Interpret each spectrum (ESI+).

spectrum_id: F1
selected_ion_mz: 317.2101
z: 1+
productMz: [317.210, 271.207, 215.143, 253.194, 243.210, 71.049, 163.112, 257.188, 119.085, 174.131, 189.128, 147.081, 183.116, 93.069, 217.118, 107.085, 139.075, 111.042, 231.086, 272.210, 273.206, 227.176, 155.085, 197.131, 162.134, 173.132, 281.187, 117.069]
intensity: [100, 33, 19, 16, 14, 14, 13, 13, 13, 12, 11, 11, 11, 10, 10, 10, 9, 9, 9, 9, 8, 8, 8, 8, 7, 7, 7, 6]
label: ["precursor", "C19H27O+ (CH2O2 lost)", "C15H19O+", "C19H25+ (CH2O2 + H2O lost)", "C18H27+ (C2H2O3 lost)", "C4H7O+", "C11H15O+", "C18H25O+ (C2H4O2 lost)", "C9H11+", null, "C13H17O+", "C10H11O+", "C14H15+", null, null, "C8H11+", "C8H11O2+", null, null, null, null, null, "C12H11+", "C15H17+", null, "C13H17+", null, null]
Call: Ion formula C20H29O3+; adduct and structure open. Retention time: 5.4 min.

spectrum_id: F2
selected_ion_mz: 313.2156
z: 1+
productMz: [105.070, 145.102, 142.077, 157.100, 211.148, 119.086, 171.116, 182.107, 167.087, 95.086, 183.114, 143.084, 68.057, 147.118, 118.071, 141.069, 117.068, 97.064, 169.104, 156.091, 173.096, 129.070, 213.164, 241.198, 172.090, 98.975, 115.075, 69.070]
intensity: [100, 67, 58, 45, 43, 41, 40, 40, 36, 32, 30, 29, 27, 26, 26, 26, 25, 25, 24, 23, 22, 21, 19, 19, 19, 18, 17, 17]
label: ["C8H9+", "C11H13+", "C11H10+•", "C12H13+", "C16H19+", "C9H11+", "C13H15+", null, null, "C7H11+", null, null, null, null, null, "C11H9+", null, "C6H9O+", null, null, "C12H13O+", "C10H9+", "C16H21+", null, null, null, "C6H11O2+", "C5H9+"]
Call: Ion formula C21H29O2+; adduct and structure open. Retention time: 5.3 min.

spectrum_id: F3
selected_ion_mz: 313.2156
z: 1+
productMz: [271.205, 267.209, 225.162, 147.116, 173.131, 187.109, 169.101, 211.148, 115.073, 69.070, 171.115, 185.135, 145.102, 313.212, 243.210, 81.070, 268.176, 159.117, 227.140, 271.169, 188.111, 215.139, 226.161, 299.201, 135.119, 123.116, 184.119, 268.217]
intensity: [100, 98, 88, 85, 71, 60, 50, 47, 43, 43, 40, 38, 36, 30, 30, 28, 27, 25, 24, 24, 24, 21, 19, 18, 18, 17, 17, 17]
label: ["C19H27O+ (C2H2O lost)", "C20H27+ (CH2O2 lost)", null, "C11H15+", "C13H17+", null, "C13H13+", "C16H19+", null, "C5H9+", null, null, "C11H13+", null, "C18H27+ (C3H2O2 lost)", "C6H9+", null, "C12H15+", null, "C18H23O2+ (C3H6 lost)", null, null, null, "C20H27O2+ (CH2 lost)", null, "C9H15+", null, "C20H28+•"]
Call: Ion formula C21H29O2+; adduct and structure open. Retention time: 5.6 min.

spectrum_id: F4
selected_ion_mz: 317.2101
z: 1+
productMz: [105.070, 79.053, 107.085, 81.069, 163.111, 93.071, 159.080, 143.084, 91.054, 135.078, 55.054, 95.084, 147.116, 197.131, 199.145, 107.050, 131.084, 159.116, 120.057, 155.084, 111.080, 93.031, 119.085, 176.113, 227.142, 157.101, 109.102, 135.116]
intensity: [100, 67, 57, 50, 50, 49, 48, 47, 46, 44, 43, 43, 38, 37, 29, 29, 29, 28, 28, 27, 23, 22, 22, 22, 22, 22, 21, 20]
label: ["C8H9+", "C6H7+", "C8H11+", "C6H9+", "C11H15O+", "C7H9+", "C11H11O+", null, "C7H7+", null, "C4H7+", null, "C11H15+", "C15H17+", null, "C7H7O+", null, "C12H15+", "C8H8O+•", null, "C7H11O+", null, "C9H11+", null, "C16H19O+ (C4H10O2 lost)", "C12H13+", "C8H13+", "C10H15+"]
Call: Likely formula C20H28O3 ([M+H]+, ion C20H29O3+). Retention time: 5.5 min.

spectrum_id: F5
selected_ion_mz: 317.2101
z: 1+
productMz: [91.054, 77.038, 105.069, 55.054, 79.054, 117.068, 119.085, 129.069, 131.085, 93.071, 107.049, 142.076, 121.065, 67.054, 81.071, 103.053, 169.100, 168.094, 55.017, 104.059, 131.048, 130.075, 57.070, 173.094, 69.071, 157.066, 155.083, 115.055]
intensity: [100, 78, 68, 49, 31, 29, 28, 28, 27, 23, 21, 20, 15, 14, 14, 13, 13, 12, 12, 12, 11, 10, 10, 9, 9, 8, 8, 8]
label: ["C7H7+", "C6H5+", "C8H9+", "C4H7+", "C6H7+", null, "C9H11+", "C10H9+", "C10H11+", "C7H9+", "C7H7O+", null, null, "C5H7+", null, null, null, null, null, null, null, null, "C4H9+", null, "C5H9+", null, null, "C9H7+"]
Call: Level 3: related to the [M+H]+ ion of Mibolerone, CC1CC2=CC(=O)CCC2C2CCC3(C)C(CCC3(C)O)C12, with +O -H2 (+13.9793 Da). 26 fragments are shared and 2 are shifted. So [M+H]+ of C20H28O3. The scaffold is a hypothesis. Retention time: 5.5 min.

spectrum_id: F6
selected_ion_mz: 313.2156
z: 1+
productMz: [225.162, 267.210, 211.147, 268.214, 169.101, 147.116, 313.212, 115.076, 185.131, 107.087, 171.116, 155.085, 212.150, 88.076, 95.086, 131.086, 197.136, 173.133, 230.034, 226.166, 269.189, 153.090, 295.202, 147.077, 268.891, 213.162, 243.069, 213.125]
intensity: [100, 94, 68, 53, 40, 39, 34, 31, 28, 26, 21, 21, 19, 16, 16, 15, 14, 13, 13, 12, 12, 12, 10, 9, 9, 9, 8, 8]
label: ["C17H21+ (C4H8O2 lost)", "C20H27+ (CH2O2 lost)", "C16H19+", null, "C13H13+", "C11H15+", null, "C6H11O2+", null, null, "C13H15+", "C12H11+", null, null, "C7H11+", "C10H11+", null, "C13H17+", null, null, "C19H25O+ (C2H4O lost)", "C9H13O2+", null, null, null, null, null, null]
Call: Ion formula C21H29O2+; adduct and structure open. Likely class: Prenol lipids. Retention time: 5.3 min.

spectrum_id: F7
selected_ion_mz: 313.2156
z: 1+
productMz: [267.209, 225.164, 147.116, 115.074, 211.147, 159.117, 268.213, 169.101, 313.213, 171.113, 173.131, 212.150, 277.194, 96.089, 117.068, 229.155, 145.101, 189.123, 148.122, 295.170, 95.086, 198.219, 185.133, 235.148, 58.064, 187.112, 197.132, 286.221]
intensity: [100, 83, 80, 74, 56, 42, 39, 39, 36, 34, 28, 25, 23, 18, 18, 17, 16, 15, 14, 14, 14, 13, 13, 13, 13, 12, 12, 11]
label: ["C20H27+ (CH2O2 lost)", "C17H21+ (C4H8O2 lost)", "C11H15+", "C6H11O2+", "C16H19+", "C12H15+", null, "C13H13+", "precursor", null, null, null, "C21H25+ (2 H2O lost)", null, null, null, "C11H13+", null, null, null, "C7H11+", null, "C14H17+", "C18H19+ (C3H10O2 lost)", null, "C13H15O+", "C15H17+", null]
Call: Ion formula C21H29O2+; adduct and structure open. Retention time: 5.3 min.

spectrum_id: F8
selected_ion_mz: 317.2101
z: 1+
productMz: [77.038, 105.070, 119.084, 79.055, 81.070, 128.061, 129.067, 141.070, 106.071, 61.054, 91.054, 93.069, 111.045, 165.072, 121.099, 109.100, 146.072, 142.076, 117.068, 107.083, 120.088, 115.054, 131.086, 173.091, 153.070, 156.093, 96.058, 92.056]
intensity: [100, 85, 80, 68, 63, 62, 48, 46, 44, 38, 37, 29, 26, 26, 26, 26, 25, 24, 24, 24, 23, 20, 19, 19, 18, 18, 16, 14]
label: ["C6H5+", "C8H9+", null, "C6H7+", "C6H9+", "C10H8+•", null, "C11H9+", null, null, "C7H7+", "C7H9+", null, null, null, null, "C10H10O+•", null, null, null, null, "C9H7+", "C10H11+", null, "C12H9+", "C12H12+•", null, null]
Call: Ion formula C20H29O3+; adduct and structure open. Retention time: 5.4 min.
Candidates for C20H28O3 [M+H]+, with the chance of each: 19% 15-deoxy-PGJ2, CCCCCC=CC=C1C(=O)C=CC1CC=CCCCC(=O)O; 81% not listed

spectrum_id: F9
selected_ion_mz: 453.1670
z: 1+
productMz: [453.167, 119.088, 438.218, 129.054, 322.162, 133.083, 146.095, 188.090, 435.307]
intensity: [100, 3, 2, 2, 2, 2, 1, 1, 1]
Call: Unassigned. Retention time: 5.2 min.

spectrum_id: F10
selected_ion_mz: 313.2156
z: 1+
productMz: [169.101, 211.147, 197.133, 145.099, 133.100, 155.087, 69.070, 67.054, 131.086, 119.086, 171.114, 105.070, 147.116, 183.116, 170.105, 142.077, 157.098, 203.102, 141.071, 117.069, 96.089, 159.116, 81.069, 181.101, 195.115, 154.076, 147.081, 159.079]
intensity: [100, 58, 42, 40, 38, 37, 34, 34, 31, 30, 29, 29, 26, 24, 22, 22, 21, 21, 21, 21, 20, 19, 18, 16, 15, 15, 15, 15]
label: ["C13H13+", "C16H19+", "C15H17+", null, null, null, "C5H9+", "C5H7+", "C10H11+", "C9H11+", null, "C8H9+", "C11H15+", "C14H15+", null, "C11H10+•", null, null, null, "C9H9+", null, "C12H15+", null, "C14H13+", null, "C12H10+•", null, "C11H11O+"]
Call: Ion formula C21H29O2+; adduct and structure open. Retention time: 5.3 min.
Candidates for C21H28O2 [M+H]+, with the chance of each: 17% dydrogesterone, CC(=O)C1CCC2C3C=CC4=CC(=O)CCC4(C)C3CCC12C; 10% CC(=O)C1CCC2C3C(C=O)=C4C=CCCC4(C)C3CCC12C; 6% C=C1C(=CC=C2CCCC3(C)CCC=C23)CCCC1OC(C)=O; 67% not listed

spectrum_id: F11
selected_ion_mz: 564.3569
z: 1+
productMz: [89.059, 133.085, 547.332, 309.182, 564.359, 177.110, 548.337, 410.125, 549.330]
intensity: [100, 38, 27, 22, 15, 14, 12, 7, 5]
label: ["C4H9O2+ from *CCOCCO", "C6H13O3+ from *CCOCCOCCO", "C24H51O13+ (NH3 lost)", null, "precursor", null, null, null, null]
Call: Best structure, with high confidence: dodecaethylene glycol, OCCOCCOCCOCCOCCOCCOCCOCCOCCOCCOCCOCCO (C24H50O13, [M+NH4]+). Likely class: Organooxygen compounds. Retention time: 4.6 min.
Candidates for C24H50O13 [M+NH4]+, with the chance of each: 93% dodecaethylene glycol, OCCOCCOCCOCCOCCOCCOCCOCCOCCOCCOCCOCCO; 7% not listed

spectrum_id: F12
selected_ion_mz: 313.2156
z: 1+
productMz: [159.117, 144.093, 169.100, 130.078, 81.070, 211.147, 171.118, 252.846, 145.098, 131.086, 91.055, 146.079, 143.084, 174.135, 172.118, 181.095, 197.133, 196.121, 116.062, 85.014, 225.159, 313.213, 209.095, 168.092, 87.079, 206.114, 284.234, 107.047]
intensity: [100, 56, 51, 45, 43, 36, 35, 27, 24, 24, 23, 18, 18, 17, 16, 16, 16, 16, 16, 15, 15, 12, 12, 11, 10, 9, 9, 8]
label: ["C12H15+", "C11H12+•", "C13H13+", "C10H10+•", "C6H9+", "C16H19+", null, null, null, "C10H11+", "C7H7+", null, null, null, null, null, "C15H17+", null, "C9H8+•", null, null, "precursor", null, "C13H12+•", null, null, null, null]
Call: Ion formula C21H29O2+; adduct and structure open. Retention time: 5.0 min.

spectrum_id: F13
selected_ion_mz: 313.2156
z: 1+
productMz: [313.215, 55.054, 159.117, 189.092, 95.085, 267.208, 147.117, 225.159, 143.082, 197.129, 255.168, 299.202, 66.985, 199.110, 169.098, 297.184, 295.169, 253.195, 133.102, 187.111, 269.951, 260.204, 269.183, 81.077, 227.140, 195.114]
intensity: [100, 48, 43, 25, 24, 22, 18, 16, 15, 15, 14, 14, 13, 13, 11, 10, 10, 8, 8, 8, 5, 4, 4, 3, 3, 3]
label: ["precursor", "C4H7+", "C12H15+", null, "C7H11+", null, "C11H15+", null, null, null, null, null, null, null, null, "C20H25O2+ (CH4 lost)", null, "C19H25+ (C2H4O2 lost)", "C10H13+", "C13H15O+", null, null, null, null, null, null]
Call: Ion formula C21H29O2+; adduct and structure open. Retention time: 5.0 min.

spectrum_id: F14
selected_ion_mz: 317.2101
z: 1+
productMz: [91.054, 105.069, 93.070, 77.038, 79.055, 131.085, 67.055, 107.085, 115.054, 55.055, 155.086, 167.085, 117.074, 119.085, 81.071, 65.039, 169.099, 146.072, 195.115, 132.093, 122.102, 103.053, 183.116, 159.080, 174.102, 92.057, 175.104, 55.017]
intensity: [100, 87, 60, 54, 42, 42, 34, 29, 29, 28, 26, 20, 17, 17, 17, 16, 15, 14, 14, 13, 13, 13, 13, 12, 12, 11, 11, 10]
label: ["C7H7+", "C8H9+", "C7H9+", "C6H5+", "C6H7+", "C10H11+", "C5H7+", "C8H11+", "C9H7+", "C4H7+", "C12H11+", "C13H11+", null, "C9H11+", "C6H9+", "C5H5+", null, "C10H10O+•", null, "C10H12+•", null, null, "C14H15+", "C11H11O+", null, null, null, "C3H3O+"]
Call: Ion formula C20H29O3+; adduct and structure open. Retention time: 5.6 min.

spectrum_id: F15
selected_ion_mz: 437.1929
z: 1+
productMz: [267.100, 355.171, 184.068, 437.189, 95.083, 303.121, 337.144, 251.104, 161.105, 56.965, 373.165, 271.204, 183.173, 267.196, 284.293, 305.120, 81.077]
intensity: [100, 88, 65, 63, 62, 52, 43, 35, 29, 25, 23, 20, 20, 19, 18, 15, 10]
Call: No annotation. Retention time: 5.5 min.

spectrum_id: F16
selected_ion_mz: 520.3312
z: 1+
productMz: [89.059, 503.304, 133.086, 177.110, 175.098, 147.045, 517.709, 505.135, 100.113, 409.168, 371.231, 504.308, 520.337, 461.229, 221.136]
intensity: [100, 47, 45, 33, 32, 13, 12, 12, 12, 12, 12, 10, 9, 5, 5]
label: ["C4H9O2+", "C22H47O12+ (NH3 lost)", "C6H13O3+", null, "C11H13NO+•", null, null, null, null, null, "C19H33NO6+•", null, "precursor", null, null]
Call: Ion formula C22H50NO12+; adduct and structure open. Likely class: Organooxygen compounds. Retention time: 4.6 min.

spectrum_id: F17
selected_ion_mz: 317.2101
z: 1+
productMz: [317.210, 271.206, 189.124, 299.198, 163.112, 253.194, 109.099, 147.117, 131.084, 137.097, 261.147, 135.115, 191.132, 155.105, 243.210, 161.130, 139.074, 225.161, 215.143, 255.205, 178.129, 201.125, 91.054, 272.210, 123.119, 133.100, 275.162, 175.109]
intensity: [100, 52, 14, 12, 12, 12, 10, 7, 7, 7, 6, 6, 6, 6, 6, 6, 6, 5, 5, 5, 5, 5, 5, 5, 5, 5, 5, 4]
label: ["precursor", "C19H27O+ (CH2O2 lost)", null, "C20H27O2+ (H2O lost)", "C11H15O+", "C19H25+ (CH2O2 + H2O lost)", null, "C11H15+", "C10H11+", "C9H13O+", "C16H21O3+ (C4H8 lost)", null, null, null, "C18H27+ (C2H2O3 lost)", null, "C8H11O2+", null, "C15H19O+", null, null, null, "C7H7+", null, null, null, "C17H23O3+ (C3H6 lost)", null]
Call: Ion formula C20H29O3+; adduct and structure open. Likely class: Prenol lipids. Retention time: 5.5 min.

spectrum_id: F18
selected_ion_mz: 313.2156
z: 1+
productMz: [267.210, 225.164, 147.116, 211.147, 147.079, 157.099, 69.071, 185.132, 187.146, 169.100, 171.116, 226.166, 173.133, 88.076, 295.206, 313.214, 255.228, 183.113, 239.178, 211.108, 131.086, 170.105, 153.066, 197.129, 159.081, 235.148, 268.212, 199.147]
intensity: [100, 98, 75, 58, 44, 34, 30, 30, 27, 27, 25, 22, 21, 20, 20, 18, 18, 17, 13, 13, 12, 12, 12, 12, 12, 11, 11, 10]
label: ["C20H27+ (CH2O2 lost)", "C17H21+ (C4H8O2 lost)", "C11H15+", "C16H19+", "C10H11O+", null, null, "C14H17+", null, "C13H13+", "C13H15+", null, "C13H17+", null, "C21H27O+ (H2O lost)", "precursor", null, null, "C18H23+ (C3H6O2 lost)", null, null, null, null, null, "C11H11O+", "C18H19+ (C3H10O2 lost)", null, null]
Call: Ion formula C21H29O2+; adduct and structure open. Likely class: Prenol lipids. Retention time: 5.3 min.

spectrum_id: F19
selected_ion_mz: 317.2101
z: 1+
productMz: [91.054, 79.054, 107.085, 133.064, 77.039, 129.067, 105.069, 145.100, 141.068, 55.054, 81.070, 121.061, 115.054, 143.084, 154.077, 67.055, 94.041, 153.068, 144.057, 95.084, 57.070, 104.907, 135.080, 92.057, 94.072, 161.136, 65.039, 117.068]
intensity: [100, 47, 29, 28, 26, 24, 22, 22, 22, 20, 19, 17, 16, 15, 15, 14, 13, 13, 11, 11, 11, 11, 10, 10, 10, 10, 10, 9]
label: ["C7H7+", "C6H7+", "C8H11+", "C9H9O+", "C6H5+", null, null, "C11H13+", null, "C4H7+", "C6H9+", null, "C9H7+", "C11H11+", "C12H10+•", "C5H7+", "C6H6O+•", null, "C10H8O+•", null, "C4H9+", null, "C9H11O+", null, null, null, "C5H5+", null]
Call: Likely formula C20H28O3 ([M+H]+, ion C20H29O3+). Retention time: 5.5 min.

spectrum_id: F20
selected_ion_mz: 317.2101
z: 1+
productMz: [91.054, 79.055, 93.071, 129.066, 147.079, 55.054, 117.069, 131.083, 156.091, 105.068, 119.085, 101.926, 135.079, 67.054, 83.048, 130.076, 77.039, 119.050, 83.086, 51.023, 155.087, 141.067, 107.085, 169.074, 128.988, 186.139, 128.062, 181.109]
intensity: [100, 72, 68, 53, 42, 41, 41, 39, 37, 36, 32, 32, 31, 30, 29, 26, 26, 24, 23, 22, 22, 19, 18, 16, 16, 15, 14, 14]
label: ["C7H7+", "C6H7+", null, null, null, "C4H7+", "C9H9+", null, null, null, "C9H11+", null, null, "C5H7+", "C5H7O+", null, "C6H5+", "C8H7O+", "C6H11+", "C4H3+", null, null, "C8H11+", null, null, "C14H18+•", "C10H8+•", null]
Call: Ion formula C20H29O3+; adduct and structure open. Retention time: 5.4 min.

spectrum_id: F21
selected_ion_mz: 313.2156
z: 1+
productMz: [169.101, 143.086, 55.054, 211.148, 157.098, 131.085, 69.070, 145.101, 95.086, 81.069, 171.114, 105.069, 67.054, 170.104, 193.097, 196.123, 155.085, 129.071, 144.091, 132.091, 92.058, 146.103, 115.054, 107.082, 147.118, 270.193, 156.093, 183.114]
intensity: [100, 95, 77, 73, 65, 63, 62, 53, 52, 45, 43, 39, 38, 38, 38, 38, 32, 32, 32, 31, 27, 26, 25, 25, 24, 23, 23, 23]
label: ["C13H13+", "C11H11+", "C4H7+", "C16H19+", null, "C10H11+", "C5H9+", "C11H13+", "C7H11+", null, null, "C8H9+", "C5H7+", null, null, null, "C12H11+", "C10H9+", null, null, null, null, "C9H7+", null, "C11H15+", null, "C12H12+•", null]
Call: Ion formula C21H29O2+; adduct and structure open. Retention time: 5.3 min.

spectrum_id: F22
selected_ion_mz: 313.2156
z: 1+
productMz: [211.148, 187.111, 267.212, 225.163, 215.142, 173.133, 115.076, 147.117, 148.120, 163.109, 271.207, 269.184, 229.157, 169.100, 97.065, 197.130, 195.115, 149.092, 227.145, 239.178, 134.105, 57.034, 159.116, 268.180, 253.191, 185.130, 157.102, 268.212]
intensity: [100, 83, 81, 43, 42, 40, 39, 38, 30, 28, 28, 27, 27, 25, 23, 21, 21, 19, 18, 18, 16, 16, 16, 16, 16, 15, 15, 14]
label: ["C16H19+", "C13H15O+", "C20H27+ (CH2O2 lost)", "C17H21+ (C4H8O2 lost)", "C15H19O+ (C6H10O lost)", "C13H17+", "C6H11O2+", "C11H15+", null, null, null, null, null, "C13H13+", "C6H9O+", null, null, null, null, "C18H23+ (C3H6O2 lost)", null, "C3H5O+", "C12H15+", null, null, null, "C12H13+", null]
Call: Ion formula C21H29O2+; adduct and structure open. Retention time: 5.6 min.

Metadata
Organism: Tolypocladium inflatum
MS platform: 6545 Q-TOF LC/MS
Preparation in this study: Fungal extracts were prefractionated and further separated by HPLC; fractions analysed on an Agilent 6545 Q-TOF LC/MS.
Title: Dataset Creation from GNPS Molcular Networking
